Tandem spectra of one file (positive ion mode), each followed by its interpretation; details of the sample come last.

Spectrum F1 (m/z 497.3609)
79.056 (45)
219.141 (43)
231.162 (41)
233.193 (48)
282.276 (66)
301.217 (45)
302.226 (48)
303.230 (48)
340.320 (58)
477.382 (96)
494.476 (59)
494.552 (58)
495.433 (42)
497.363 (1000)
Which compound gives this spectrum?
Unassigned. Retention time: 12.0 min.

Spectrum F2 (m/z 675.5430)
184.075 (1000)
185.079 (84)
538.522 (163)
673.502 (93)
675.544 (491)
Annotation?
Level 3: SM 32:1;O2 | C37H75N2O6P | [M+H]+. Only the total of carbons and double bonds is known. Retention time: 11.4 min.
Assigned peaks: 184.075 = C5H15NO4P+; 538.522 = C34H68NO3+; 675.544 = C37H76N2O6P+ precursor

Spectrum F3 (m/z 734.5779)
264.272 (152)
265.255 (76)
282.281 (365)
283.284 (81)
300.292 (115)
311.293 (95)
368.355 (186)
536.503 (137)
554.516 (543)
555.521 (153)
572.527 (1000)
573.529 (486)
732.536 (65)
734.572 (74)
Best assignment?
Likely formula C40H79NO10 ([M+H]+, ion C40H80NO10+). Class: Sphingolipids. Retention time: 11.8 min.
Assigned peaks: 265.255 = C18H33O+; 282.281 = C18H36NO+; 300.292 = C18H38NO2+; 368.355 = C23H46NO2+; 536.503 = C34H66NO3+; 554.516 = C34H68NO4+; 572.527 = C34H70NO5+; 734.572 = C40H80NO10+ precursor

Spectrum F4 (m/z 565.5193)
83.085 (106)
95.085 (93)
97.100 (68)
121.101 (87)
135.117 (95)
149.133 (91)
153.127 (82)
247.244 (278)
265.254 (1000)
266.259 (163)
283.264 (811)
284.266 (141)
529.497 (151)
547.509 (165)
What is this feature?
Ion formula C36H69O4+; adduct and structure open. Class: Fatty Acyls. Retention time: 10.5 min.
Assigned peaks: 83.085 = C6H11+; 95.085 = C7H11+; 121.101 = C9H13+; 135.117 = C10H15+; 149.133 = C11H17+; 153.127 = C10H17O+; 247.244 = C18H31+; 265.254 = C18H33O+; 283.264 = C18H35O2+; 529.497 = C36H65O2+ (2 H2O lost); 547.509 = C36H67O3+ (H2O lost)

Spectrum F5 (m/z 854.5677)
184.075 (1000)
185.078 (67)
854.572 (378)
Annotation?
Fragments are those of a phosphatidylcholine. Mass fits PC 42:10, C50H80NO8P, as [M+H]+. Sum composition; the individual chains are not resolved. Retention time: 12.2 min.

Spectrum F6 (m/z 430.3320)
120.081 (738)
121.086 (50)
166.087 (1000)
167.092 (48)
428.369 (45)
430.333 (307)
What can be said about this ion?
Likely formula C27H43NO3 ([M+H]+, ion C27H44NO3+). Class: Carboxylic acids and derivatives. Retention time: 10.4 min.
Assigned peaks: 120.081 = C8H10N+; 166.087 = C9H12NO2+; 430.333 = C27H44NO3+ precursor

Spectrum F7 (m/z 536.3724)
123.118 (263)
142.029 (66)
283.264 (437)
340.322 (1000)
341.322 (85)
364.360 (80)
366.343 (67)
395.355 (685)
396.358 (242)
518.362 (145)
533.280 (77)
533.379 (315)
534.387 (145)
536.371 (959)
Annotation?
Lipid: LPE 22:1 (C27H54NO7P, [M+H]+). Double-bond position and branching are not determined. Retention time: 9.4 min.
Assigned peaks: 283.264 = C18H35O2+; 340.322 = C21H42NO2+; 364.360 = C24H46NO+; 395.355 = C25H47O3+; 518.362 = C27H53NO6P+ (H2O lost); 536.371 = C27H55NO7P+ precursor

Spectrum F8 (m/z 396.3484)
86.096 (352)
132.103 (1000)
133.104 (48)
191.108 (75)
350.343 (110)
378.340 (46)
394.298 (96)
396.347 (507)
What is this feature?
[M+H]+ of C24H45NO3. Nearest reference: FA 18:1 amide of leucine; the fit is partial. The chain is known only by its carbons and double bonds. Belongs to N-acyl amide. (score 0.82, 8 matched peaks). Retention time: 10.5 min.
Assigned peaks: 86.096 = C5H12N+; 132.103 = C6H14NO2+; 350.343 = C23H44NO+ (CH2O2 lost); 396.347 = C24H46NO3+ precursor

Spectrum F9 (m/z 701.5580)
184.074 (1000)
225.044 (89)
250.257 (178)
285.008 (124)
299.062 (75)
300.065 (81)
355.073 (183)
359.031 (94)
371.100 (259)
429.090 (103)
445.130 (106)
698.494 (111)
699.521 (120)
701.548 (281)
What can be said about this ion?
Fragments are those of a sphingomyelin. Mass fits SM 34:2;O2, C39H77N2O6P, as [M+H]+. Sum composition; the individual chains are not resolved. Retention time: 12.1 min.
Assigned peaks: 184.074 = C5H15NO4P+

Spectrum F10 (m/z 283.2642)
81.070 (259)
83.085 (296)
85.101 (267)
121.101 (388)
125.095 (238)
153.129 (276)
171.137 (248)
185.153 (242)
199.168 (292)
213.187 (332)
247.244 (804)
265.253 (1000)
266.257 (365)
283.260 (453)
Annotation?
Ion formula C18H35O2+; adduct and structure open. Retention time: 10.5 min.
Assigned peaks: 81.070 = C6H9+; 83.085 = C6H11+; 85.101 = C6H13+; 121.101 = C9H13+; 185.153 = C11H21O2+ (C7H14 lost); 213.187 = C13H25O2+ (C5H10 lost); 247.244 = C18H31+ (2 H2O lost); 265.253 = C18H33O+ (H2O lost)

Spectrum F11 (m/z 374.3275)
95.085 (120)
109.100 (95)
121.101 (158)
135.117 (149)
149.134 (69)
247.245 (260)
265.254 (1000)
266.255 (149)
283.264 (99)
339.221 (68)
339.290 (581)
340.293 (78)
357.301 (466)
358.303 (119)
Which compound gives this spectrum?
Lipid MG 18:1 (C21H40O4, [M+NH4]+); chains and positions are not fixed. Retention time: 9.7 min.
Assigned peaks: 95.085 = C7H11+; 121.101 = C9H13+; 135.117 = C10H15+; 265.254 = C18H33O+; 283.264 = C18H35O2+ (C3H9NO2 lost); 339.290 = C21H39O3+ (H2O + NH3 lost); 357.301 = C21H41O4+ (NH3 lost)

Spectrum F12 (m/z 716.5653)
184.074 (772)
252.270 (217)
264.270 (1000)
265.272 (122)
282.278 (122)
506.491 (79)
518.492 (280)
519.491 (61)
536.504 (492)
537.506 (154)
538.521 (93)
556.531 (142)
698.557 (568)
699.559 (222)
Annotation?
[M+H]+ of C40H77NO9. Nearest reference: HexCer 34:1;O3; the fit is partial. Only the total of carbons and double bonds is known. Compound class: hexosylceramide. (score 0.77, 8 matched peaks). Retention time: 12.3 min.
Assigned peaks: 184.074 = C9H12O4+•; 252.270 = C17H34N+; 264.270 = C18H34N+; 282.278 = C18H36NO+; 506.491 = C33H64NO2+; 518.492 = C34H64NO2+

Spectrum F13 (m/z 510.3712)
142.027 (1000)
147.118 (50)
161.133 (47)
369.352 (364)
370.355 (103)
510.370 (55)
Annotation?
[M+H]+ of C29H52NO4P; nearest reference CC(C)CCCC(C)C1CCC2C3CC=C4CC(OP(=O)(O)OCCN)CCC4(C)C3CCC12C, or a close isomer. Retention time: 9.3 min.
Assigned peaks: 142.027 = C2H9NO4P+; 147.118 = C11H15+; 161.133 = C12H17+; 369.352 = C27H45+; 510.370 = C29H53NO4P+ precursor

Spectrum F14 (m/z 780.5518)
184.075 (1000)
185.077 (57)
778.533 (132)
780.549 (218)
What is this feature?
phosphatidylcholine; PC 36:5; C44H78NO8P; [M+H]+. Retention time: 12.4 min.

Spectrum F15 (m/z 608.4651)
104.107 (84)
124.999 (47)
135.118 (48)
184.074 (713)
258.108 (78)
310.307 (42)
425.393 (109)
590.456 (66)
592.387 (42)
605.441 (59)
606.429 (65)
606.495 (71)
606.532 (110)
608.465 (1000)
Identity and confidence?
Fragments are those of a lysophosphatidylcholine. Mass fits LPC 24:0, C32H66NO7P, as [M+H]+. The spectrum gives chain length, not branching or attachment site. Retention time: 11.6 min.
Assigned peaks: 104.107 = C5H14NO+; 124.999 = C2H6O4P+; 135.118 = C10H15+; 184.074 = C5H15NO4P+; 590.456 = C32H65NO6P+ (H2O lost); 608.465 = C32H67NO7P+ precursor

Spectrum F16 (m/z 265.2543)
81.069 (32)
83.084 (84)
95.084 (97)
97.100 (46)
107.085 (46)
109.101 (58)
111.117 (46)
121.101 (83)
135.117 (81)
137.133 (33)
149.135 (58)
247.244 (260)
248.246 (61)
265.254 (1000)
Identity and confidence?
Ion formula C18H33O+; adduct and structure open. Class: Fatty Acyls. Retention time: 10.4 min.
Assigned peaks: 81.069 = C6H9+; 107.085 = C8H11+; 109.101 = C8H13+; 111.117 = C8H15+; 121.101 = C9H13+; 135.117 = C10H15+; 137.133 = C10H17+; 247.244 = C18H31+ (H2O lost); 265.254 = C18H33O+ precursor

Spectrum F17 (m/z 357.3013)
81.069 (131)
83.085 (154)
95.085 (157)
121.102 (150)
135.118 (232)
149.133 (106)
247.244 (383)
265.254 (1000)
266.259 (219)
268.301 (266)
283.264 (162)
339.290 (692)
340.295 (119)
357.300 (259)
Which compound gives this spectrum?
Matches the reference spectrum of MG 18:1: C21H40O4, ion [M+H]+. (monoacylglycerol) Co-elutes with F11, which gives this ion as a fragment: possibly formed in the source. Retention time: 9.6 min.
Assigned peaks: 81.069 = C6H9+; 83.085 = C6H11+; 95.085 = C7H11+; 121.102 = C9H13+; 135.118 = C10H15+; 149.133 = C11H17+; 247.244 = C18H31+; 265.254 = C18H33O+ (C3H8O3 lost); 283.264 = C18H35O2+ (C3H6O2 lost); 339.290 = C21H39O3+ (H2O lost); 357.300 = C21H41O4+ precursor

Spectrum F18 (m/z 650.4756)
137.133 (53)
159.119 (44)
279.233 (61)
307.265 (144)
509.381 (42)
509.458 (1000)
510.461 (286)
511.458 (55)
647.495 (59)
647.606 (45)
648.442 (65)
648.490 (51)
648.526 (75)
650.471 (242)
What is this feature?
PE 29:0, C34H68NO8P, [M+H]+; phosphatidylethanolamine by its class-specific fragments. Sum composition; the individual chains are not resolved. Retention time: 12.2 min.
Assigned peaks: 137.133 = C10H17+; 279.233 = C18H31O2+; 307.265 = C20H35O2+; 509.458 = C32H61O4+; 650.471 = C34H69NO8P+ precursor

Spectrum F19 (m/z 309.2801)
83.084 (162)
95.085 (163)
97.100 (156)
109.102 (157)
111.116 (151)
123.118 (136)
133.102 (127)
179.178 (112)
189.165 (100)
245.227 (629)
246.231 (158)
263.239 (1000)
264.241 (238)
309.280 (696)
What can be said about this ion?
Likely formula C20H36O2 ([M+H]+, ion C20H37O2+). Class: Fatty Acyls. Retention time: 9.8 min.
Assigned peaks: 95.085 = C7H11+; 97.100 = C7H13+; 109.102 = C8H13+; 111.116 = C8H15+; 123.118 = C9H15+; 133.102 = C10H13+; 179.178 = C13H23+; 245.227 = C18H29+ (C2H8O2 lost); 263.239 = C18H31O+ (C2H6O lost); 309.280 = C20H37O2+ precursor

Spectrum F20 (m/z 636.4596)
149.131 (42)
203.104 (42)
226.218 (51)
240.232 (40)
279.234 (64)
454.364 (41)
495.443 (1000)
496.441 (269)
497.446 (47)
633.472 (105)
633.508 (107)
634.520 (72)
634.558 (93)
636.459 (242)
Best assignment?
[M+H]+ of PE 28:0, C33H66NO8P (rule-based lipid annotation). Sum composition; the individual chains are not resolved. Retention time: 11.9 min.
Assigned peaks: 226.218 = C14H28NO+; 240.232 = C15H30NO+; 279.234 = C18H31O2+; 454.364 = C23H53NO5P+; 495.443 = C31H59O4+; 636.459 = C33H67NO8P+ precursor

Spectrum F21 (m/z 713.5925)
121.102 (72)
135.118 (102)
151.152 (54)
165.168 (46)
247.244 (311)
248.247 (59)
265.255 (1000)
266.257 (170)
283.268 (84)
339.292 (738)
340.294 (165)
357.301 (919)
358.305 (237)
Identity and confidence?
Ion formula C42H81O8+; adduct and structure open. Class: Glycerolipids. Retention time: 9.8 min.
Assigned peaks: 121.102 = C9H13+; 135.118 = C10H15+; 247.244 = C18H31+; 265.255 = C18H33O+; 339.292 = C21H39O3+; 357.301 = C21H41O4+

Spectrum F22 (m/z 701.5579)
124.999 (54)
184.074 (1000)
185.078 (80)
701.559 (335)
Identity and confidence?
[M+H]+ of SM 34:2;O2, C39H77N2O6P (rule-based lipid annotation). Sum composition; the individual chains are not resolved. Retention time: 11.6 min.
Assigned peaks: 184.074 = C5H15NO4P+; 701.559 = C39H78N2O6P+ precursor

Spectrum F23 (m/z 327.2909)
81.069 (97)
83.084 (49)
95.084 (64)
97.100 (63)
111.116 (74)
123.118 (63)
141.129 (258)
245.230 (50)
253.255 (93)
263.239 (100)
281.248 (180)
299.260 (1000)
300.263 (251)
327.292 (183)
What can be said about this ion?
Likely formula C20H38O3 ([M+H]+, ion C20H39O3+). Retention time: 10.6 min.
Assigned peaks: 81.069 = C6H9+; 97.100 = C7H13+; 111.116 = C8H15+; 123.118 = C9H15+; 141.129 = C9H17O+; 253.255 = C17H33O+ (C3H6O2 lost); 263.239 = C18H31O+ (C2H8O2 lost); 281.248 = C18H33O2+ (C2H6O lost); 299.260 = C18H35O3+ (C2H4 lost); 327.292 = C20H39O3+ precursor
Chance of each structure for C20H38O3 [M+H]+: ethyl 10-oxooctadecanoate, CCCCCCCCC(=O)CCCCCCCCC(=O)OCC (0.25); not listed (0.75)

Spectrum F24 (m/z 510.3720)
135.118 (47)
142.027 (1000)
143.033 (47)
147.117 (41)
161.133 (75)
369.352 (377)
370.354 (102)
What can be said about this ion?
C29H52NO4P, [M+H]+: CC(C)CCCC(C)C1CCC2C3CC=C4CC(OP(=O)(O)OCCN)CCC4(C)C3CCC12C or an isomer (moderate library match). Retention time: 9.9 min.
Assigned peaks: 142.027 = C2H9NO4P+; 147.117 = C11H15+; 161.133 = C12H17+; 369.352 = C27H45+

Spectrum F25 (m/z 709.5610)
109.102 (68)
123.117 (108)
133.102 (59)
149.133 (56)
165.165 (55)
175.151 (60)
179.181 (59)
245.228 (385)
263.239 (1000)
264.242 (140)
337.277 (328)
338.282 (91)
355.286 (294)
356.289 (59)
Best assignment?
Ion formula C42H77O8+; adduct and structure open. Retention time: 9.2 min.
Assigned peaks: 109.102 = C8H13+; 123.117 = C9H15+; 133.102 = C10H13+; 149.133 = C11H17+; 165.165 = C12H21+; 179.181 = C13H23+; 245.228 = C18H29+; 263.239 = C18H31O+; 355.286 = C21H39O4+

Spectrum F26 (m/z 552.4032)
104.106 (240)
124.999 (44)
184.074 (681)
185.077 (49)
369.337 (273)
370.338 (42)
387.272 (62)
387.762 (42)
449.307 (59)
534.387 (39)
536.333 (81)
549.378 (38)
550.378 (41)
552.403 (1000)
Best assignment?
LPC 20:0, C28H58NO7P, [M+H]+; lysophosphatidylcholine by its class-specific fragments. Retention time: 9.4 min.
Assigned peaks: 104.106 = C5H14NO+; 184.074 = C5H15NO4P+; 369.337 = C23H45O3+; 552.403 = C28H59NO7P+ precursor

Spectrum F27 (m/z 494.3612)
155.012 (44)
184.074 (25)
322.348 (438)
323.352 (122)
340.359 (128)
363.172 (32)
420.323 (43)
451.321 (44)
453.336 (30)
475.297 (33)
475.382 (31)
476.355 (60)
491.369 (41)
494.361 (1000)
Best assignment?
[M+H]+ of C25H52NO6P. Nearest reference: LPE O-20:1; the fit is partial. The chain is known only by its carbons and double bonds. Belongs to ether lysophosphatidylethanolamine. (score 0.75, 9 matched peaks). Retention time: 9.6 min.
Assigned peaks: 155.012 = C3H8O5P+; 322.348 = C22H44N+; 340.359 = C22H46NO+; 420.323 = C22H47NO4P+ (C3H6O2 lost); 476.355 = C25H51NO5P+ (H2O lost); 494.361 = C25H53NO6P+ precursor

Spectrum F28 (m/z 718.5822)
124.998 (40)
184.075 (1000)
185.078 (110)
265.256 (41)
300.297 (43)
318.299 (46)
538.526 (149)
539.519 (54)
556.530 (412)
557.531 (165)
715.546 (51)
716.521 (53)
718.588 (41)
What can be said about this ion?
Unknown. Retention time: 12.1 min.

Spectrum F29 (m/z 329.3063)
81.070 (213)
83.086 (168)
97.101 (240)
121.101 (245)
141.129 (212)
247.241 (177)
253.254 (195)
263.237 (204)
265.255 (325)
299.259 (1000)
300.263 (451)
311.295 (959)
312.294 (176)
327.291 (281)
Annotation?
Likely formula C20H40O3 ([M+H]+, ion C20H41O3+). Retention time: 10.5 min.
Assigned peaks: 81.070 = C6H9+; 83.086 = C6H11+; 97.101 = C7H13+; 121.101 = C9H13+; 247.241 = C18H31+ (C2H10O3 lost); 253.254 = C17H33O+ (C3H8O2 lost); 263.237 = C18H31O+ (C2H10O2 lost); 299.259 = C18H35O3+ (C2H6 lost); 311.295 = C20H39O2+ (H2O lost)

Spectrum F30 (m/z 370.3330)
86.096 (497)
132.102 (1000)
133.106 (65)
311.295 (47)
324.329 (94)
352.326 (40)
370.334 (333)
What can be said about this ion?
Likely formula C22H43NO3 ([M+H]+, ion C22H44NO3+). Class: Carboxylic acids and derivatives. Retention time: 10.2 min.
Assigned peaks: 86.096 = C5H12N+; 132.102 = C6H14NO2+; 311.295 = C20H39O2+ (C2H5NO lost); 324.329 = C21H42NO+ (CH2O2 lost); 370.334 = C22H44NO3+ precursor
Chance of each structure for C22H43NO3 [M+H]+: Leu-C16:0, CCCCCCCCCCCCCCCC(=O)NC(CC(C)C)C(=O)O (0.30); N-Palmitoyl isoleucine, CCCCCCCCCCCCCCCC(=O)NC(C(=O)O)C(C)CC (0.09); not listed (0.61)

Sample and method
Organism: Mus musculus
Acquired on: maXis
This injection: time: 6 months; extract: ethanol-water (9:1); antibiotics: none; health: NASH, obesity, CD8KO; treatment: high-fat diet; material: feces; strain: C57Bl/6; genotype: Cd8a knockout; method: reverse phase C18, ESI positive, maXis Impact HD
Project: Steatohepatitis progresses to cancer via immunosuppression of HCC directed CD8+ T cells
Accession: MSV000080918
